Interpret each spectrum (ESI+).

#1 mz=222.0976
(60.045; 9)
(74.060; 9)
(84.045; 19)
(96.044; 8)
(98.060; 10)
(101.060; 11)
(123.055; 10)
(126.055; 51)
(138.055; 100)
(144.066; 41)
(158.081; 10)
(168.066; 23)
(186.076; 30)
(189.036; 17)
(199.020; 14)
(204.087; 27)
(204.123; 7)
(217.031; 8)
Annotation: Likely formula C8H15NO6 ([M+H]+, ion C8H16NO6+). Class: Organooxygen compounds. Confidence 0.95. tR 0.3 min.
Structure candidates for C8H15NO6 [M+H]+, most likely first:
N-Acetyl-D-Mannosamine, CC(=O)NC(C=O)C(O)C(O)C(O)CO 11%
N-acetylglucosamine, CC(=O)NC1C(O)OC(CO)C(O)C1O 10%
CN(C=O)C1C(O)OC(CO)C(O)C1O 4%
something else 75%
Fragment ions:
m/z 60.045 C2H6NO+
m/z 74.060 C3H8NO+
m/z 84.045 C4H6NO+
m/z 96.044 C5H6NO+
m/z 98.060 C5H8NO+
m/z 101.060 C5H9O2+
m/z 126.055 C6H8NO2+ loss of C2H8O4
m/z 138.055 C7H8NO2+ loss of CH8O4
m/z 144.066 C6H10NO3+ loss of C2H6O3
m/z 158.081 C7H12NO3+ loss of CH2O2 + H2O
m/z 168.066 C8H10NO3+ loss of 3 H2O
m/z 186.076 C8H12NO4+ loss of 2 H2O
m/z 204.087 C8H14NO5+ loss of H2O

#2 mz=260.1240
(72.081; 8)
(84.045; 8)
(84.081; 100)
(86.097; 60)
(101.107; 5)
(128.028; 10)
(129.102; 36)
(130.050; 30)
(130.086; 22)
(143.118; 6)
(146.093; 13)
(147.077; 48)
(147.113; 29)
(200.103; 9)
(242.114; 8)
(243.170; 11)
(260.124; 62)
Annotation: Likely formula C10H17N3O5 ([M+H]+, ion C10H18N3O5+). Class: Carboxylic acids and derivatives. Confidence 0.96. tR 0.3 min.
Fragment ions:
m/z 72.081 C4H10N+
m/z 84.045 C4H6NO+
m/z 84.081 C5H10N+
m/z 86.097 C5H12N+
m/z 101.107 C5H13N2+
m/z 129.102 C6H13N2O+
m/z 130.050 C5H8NO3+
m/z 130.086 C6H12NO2+
m/z 143.118 C7H15N2O+
m/z 146.093 C5H12N3O2+
m/z 147.077 C5H11N2O3+
m/z 147.113 C6H15N2O2+
m/z 200.103 C8H14N3O3+ loss of C2H4O2
m/z 242.114 C10H16N3O4+ loss of H2O
m/z 260.124 C10H18N3O5+ precursor

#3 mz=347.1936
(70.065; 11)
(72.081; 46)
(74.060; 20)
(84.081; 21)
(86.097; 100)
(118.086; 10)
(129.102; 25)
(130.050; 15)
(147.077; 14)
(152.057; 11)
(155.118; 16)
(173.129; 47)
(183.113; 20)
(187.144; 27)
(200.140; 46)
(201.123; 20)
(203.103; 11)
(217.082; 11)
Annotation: Likely formula C14H26N4O6 ([M+H]+, ion C14H27N4O6+). Confidence 0.99. tR 0.5 min.
Fragment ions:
m/z 70.065 C4H8N+
m/z 72.081 C4H10N+
m/z 74.060 C3H8NO+
m/z 84.081 C5H10N+
m/z 86.097 C5H12N+
m/z 118.086 C5H12NO2+
m/z 129.102 C6H13N2O+
m/z 130.050 C5H8NO3+
m/z 147.077 C5H11N2O3+
m/z 155.118 C8H15N2O+
m/z 173.129 C8H17N2O2+
m/z 183.113 C9H15N2O2+
m/z 187.144 C9H19N2O2+
m/z 200.140 C9H18N3O2+
m/z 201.123 C9H17N2O3+
m/z 203.103 C8H15N2O4+
m/z 217.082 C8H13N2O5+

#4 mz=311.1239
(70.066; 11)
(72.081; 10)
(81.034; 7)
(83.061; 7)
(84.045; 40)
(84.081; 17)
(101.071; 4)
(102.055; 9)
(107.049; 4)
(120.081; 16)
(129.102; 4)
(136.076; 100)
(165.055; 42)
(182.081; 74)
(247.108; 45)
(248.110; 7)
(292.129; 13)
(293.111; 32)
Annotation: alpha-Glutamyl-Tyrosine, C14H18N2O6, [M+H]+, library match (level 2). SMILES NC(CCC(=O)O)C(=O)NC(Cc1ccc(O)cc1)C(=O)O. tR 0.5 min.
Fragment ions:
m/z 83.061 C4H7N2+
m/z 84.045 C4H6NO+
m/z 84.081 C5H10N+
m/z 101.071 C4H9N2O+
m/z 102.055 C4H8NO2+ (*C(N)CCC(=O)O)
m/z 107.049 C7H7O+ hydroxybenzyl
m/z 120.081 C8H10N+ phenylalanine immonium
m/z 129.102 C6H13N2O+
m/z 136.076 C8H10NO+ tyrosine immonium
m/z 165.055 C9H9O3+ (*C(Cc1ccc(O)cc1)C(=O)O)
m/z 182.081 C9H12NO3+ (*NC(Cc1ccc(O)cc1)C(=O)O)
m/z 247.108 C13H15N2O3+ loss of CH2O2 + H2O

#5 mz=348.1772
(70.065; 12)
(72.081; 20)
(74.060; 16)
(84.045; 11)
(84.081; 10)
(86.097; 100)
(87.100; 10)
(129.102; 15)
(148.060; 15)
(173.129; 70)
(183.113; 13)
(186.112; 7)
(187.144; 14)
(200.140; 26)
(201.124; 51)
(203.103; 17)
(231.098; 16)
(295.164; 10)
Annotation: Likely formula C14H25N3O7 ([M+H]+, ion C14H26N3O7+). Confidence 0.99. tR 0.5 min.
Structure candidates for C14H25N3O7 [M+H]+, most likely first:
Leu-Ser-Glu, CC(C)CC(N)C(=O)NC(CO)C(=O)NC(CCC(=O)O)C(=O)O 15%
something else 85%
Fragment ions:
m/z 70.065 C4H8N+
m/z 72.081 C4H10N+
m/z 74.060 C3H8NO+
m/z 84.045 C4H6NO+
m/z 84.081 C5H10N+
m/z 86.097 C5H12N+
m/z 129.102 C6H13N2O+
m/z 148.060 C5H10NO4+
m/z 173.129 C8H17N2O2+
m/z 183.113 C9H15N2O2+
m/z 186.112 C9H16NO3+
m/z 187.144 C9H19N2O2+
m/z 200.140 C9H18N3O2+
m/z 201.124 C9H17N2O3+
m/z 203.103 C8H15N2O4+
m/z 231.098 C9H15N2O5+

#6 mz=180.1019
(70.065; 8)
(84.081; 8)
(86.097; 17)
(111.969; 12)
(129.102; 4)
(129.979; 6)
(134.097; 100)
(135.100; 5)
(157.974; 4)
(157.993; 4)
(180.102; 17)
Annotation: The ion is C10H14NO2+. Possibly formed in the source. Confidence 1.00. tR 0.5 min.
Fragment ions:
m/z 70.065 C4H8N+
m/z 84.081 C5H10N+ loss of C5H4O2
m/z 134.097 C9H12N+ loss of CH2O2
m/z 180.102 C10H14NO2+ precursor

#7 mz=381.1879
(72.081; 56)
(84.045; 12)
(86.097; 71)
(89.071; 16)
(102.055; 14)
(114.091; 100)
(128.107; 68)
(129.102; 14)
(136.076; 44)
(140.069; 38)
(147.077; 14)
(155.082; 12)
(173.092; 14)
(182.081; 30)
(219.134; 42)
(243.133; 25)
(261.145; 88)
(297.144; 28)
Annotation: Likely formula C15H28N2O9 ([M+H]+, ion C15H29N2O9+). Confidence 0.91. tR 0.5 min.
Fragment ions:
m/z 72.081 C4H10N+
m/z 84.045 C4H6NO+
m/z 86.097 C5H12N+
m/z 89.071 C3H9N2O+
m/z 102.055 C4H8NO2+
m/z 114.091 C6H12NO+
m/z 128.107 C7H14NO+
m/z 129.102 C6H13N2O+
m/z 136.076 C8H10NO+
m/z 147.077 C5H11N2O3+
m/z 155.082 C7H11N2O2+
m/z 173.092 C7H13N2O3+
m/z 182.081 C9H12NO3+
m/z 219.134 C9H19N2O4+
m/z 243.133 C11H19N2O4+
m/z 261.145 C11H21N2O5+
m/z 297.144 C14H21N2O5+ loss of CH8O4

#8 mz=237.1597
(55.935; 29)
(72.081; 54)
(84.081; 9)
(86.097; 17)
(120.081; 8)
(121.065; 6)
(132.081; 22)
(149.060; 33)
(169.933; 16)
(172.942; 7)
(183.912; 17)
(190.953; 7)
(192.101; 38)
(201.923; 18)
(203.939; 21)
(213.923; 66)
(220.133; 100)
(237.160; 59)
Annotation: The ion is C13H21N2O2+. Confidence 0.99. tR 0.7 min.
Structure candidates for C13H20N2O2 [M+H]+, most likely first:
N-(4-aminobutyl)-3-(2-hydroxyphenyl)propanamide, NCCCCNC(=O)CCc1ccccc1O 13%
N-(4-aminobutyl)-3-(4-hydroxyphenyl)propanimidic acid, NCCCCNC(=O)CCc1ccc(O)cc1 5%
NCCCCNC(=O)C(O)Cc1ccccc1 (in silico) 3%
something else 79%
Fragment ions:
m/z 72.081 C4H10N+
m/z 84.081 C5H10N+
m/z 86.097 C5H12N+
m/z 120.081 C8H10N+
m/z 121.065 C8H9O+
m/z 132.081 C9H10N+
m/z 149.060 C9H9O2+ loss of C4H12N2
m/z 192.101 C11H14NO2+ loss of C2H7N
m/z 220.133 C13H18NO2+ loss of NH3
m/z 237.160 C13H21N2O2+ precursor

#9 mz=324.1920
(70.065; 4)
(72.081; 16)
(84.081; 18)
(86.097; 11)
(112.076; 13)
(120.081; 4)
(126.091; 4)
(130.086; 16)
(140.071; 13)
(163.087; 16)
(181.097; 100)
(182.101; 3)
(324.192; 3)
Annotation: Best formula C16H25N3O4 as [M+H]+; not identified further. tR 2.4 min.
Fragment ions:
m/z 72.081 C4H10N+
m/z 84.081 C5H10N+
m/z 86.097 C5H12N+
m/z 112.076 C6H10NO+
m/z 126.091 C7H12NO+
m/z 130.086 C6H12NO2+
m/z 140.071 C7H10NO2+
m/z 163.087 C9H11N2O+
m/z 181.097 C9H13N2O2+
m/z 324.192 C16H26N3O4+ precursor

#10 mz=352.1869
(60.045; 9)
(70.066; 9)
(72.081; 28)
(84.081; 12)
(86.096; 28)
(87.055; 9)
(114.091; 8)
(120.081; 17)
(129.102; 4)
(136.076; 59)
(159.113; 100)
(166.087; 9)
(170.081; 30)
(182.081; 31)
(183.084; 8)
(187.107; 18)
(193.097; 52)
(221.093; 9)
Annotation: Likely formula C17H25N3O5 ([M+H]+, ion C17H26N3O5+). Confidence 0.97. tR 2.4 min.
Structure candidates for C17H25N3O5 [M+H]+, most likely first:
Gly-Tyr-Ile, CCC(C)C(NC(=O)C(Cc1ccc(O)cc1)NC(=O)CN)C(=O)O 11%
Gly-Tyr-Leu, CC(C)CC(NC(=O)C(Cc1ccc(O)cc1)NC(=O)CN)C(=O)O 10%
something else 79%
Fragment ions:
m/z 60.045 C2H6NO+
m/z 70.066 C4H8N+
m/z 72.081 C4H10N+
m/z 84.081 C5H10N+
m/z 86.096 C5H12N+
m/z 87.055 C3H7N2O+
m/z 114.091 C6H12NO+
m/z 120.081 C8H10N+
m/z 136.076 C8H10NO+
m/z 159.113 C7H15N2O2+
m/z 166.087 C9H12NO2+
m/z 170.081 C8H12NO3+
m/z 182.081 C9H12NO3+
m/z 187.107 C8H15N2O3+
m/z 193.097 C10H13N2O2+
m/z 221.093 C11H13N2O3+

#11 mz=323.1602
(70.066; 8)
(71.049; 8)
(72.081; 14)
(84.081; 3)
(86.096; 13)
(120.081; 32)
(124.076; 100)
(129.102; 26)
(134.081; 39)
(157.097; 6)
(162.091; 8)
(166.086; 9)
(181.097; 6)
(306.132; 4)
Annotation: Ion formula probably C16H23N2O5+. Confidence 0.66. tR 2.5 min.
Fragment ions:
m/z 70.066 C4H8N+
m/z 71.049 C4H7O+
m/z 72.081 C4H10N+
m/z 86.096 C5H12N+
m/z 120.081 C8H10N+
m/z 124.076 C7H10NO+
m/z 129.102 C6H13N2O+
m/z 134.081 C5H12NO3+
m/z 157.097 C7H13N2O2+
m/z 162.091 C10H12NO+
m/z 166.086 C9H12NO2+
m/z 181.097 C9H13N2O2+

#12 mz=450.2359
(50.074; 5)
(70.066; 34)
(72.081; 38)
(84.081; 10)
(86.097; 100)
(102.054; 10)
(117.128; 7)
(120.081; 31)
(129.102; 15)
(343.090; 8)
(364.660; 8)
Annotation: Likely formula C21H31N5O6 ([M+H]+, ion C21H32N5O6+). Confidence 0.91. tR 2.5 min.
Fragment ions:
m/z 70.066 C4H8N+
m/z 72.081 C4H10N+
m/z 84.081 C5H10N+
m/z 86.097 C5H12N+
m/z 102.054 C4H8NO2+
m/z 117.128 C7H17O+
m/z 120.081 C8H10N+
m/z 129.102 C6H13N2O+

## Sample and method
Species: Rattus norvegicus
Mass spectrometer: maXis
Sample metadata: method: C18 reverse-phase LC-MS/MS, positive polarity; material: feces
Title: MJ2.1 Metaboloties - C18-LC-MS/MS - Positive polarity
